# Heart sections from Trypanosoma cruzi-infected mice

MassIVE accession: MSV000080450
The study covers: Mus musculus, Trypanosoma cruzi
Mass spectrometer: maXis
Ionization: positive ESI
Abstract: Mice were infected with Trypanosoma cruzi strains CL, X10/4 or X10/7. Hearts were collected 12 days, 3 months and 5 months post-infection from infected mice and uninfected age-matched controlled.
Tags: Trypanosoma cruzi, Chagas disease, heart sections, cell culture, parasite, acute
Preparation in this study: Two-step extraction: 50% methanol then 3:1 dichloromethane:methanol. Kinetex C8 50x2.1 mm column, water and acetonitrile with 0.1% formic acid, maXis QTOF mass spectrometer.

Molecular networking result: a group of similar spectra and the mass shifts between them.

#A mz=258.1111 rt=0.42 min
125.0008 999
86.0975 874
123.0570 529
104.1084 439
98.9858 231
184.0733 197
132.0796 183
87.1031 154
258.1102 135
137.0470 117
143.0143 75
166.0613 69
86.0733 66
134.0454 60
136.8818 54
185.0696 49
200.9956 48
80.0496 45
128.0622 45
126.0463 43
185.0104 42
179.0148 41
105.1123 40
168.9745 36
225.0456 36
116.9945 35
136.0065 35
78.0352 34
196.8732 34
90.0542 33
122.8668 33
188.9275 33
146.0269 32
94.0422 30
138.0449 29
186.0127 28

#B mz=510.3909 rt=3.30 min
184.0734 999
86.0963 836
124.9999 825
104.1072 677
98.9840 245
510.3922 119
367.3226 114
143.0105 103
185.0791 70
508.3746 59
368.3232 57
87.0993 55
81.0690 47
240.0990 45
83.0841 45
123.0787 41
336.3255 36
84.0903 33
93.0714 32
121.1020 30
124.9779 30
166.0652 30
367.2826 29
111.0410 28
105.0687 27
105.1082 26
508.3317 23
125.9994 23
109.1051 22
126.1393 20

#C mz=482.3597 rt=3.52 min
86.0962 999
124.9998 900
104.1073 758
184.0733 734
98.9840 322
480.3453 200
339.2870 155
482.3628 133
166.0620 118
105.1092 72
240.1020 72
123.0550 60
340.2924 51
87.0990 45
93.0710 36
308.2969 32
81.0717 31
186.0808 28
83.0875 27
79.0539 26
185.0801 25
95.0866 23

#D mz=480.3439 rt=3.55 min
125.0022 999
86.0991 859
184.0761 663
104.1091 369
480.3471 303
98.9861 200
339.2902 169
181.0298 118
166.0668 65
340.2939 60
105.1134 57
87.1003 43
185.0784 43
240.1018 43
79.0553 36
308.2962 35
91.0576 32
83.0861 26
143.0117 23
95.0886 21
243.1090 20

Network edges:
C - D: 2.0158 (+H2)
B - C: 28.0312 (+C2H4)
C - A: 224.2487 (+C16H32)

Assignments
C: Tentative: LPC O-16:0 (C24H52NO6P, [M+H]+). Compound class: ether lysophosphatidylcholine.
D: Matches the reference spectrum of LPC O-16:1: C24H50NO6P, ion [M+H]+. Belongs to ether lysophosphatidylcholine.
B: [M+H]+ of C26H56NO6P. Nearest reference: LPC O-18:0; the fit is partial. Class: ether lysophosphatidylcholine.
A: Level 3: C8H20NO6P | [M+H]+ | Glycero-3-phosphocholine or isomer | OC(CO)COP(=O)([O-])OCC[N+](C)(C)C Could also be LPE O-3:0 (CCCOCC(O)COP(=O)(O)OCCN). Compound class: Lipids and lipid-like molecules > Glycerophospholipids.
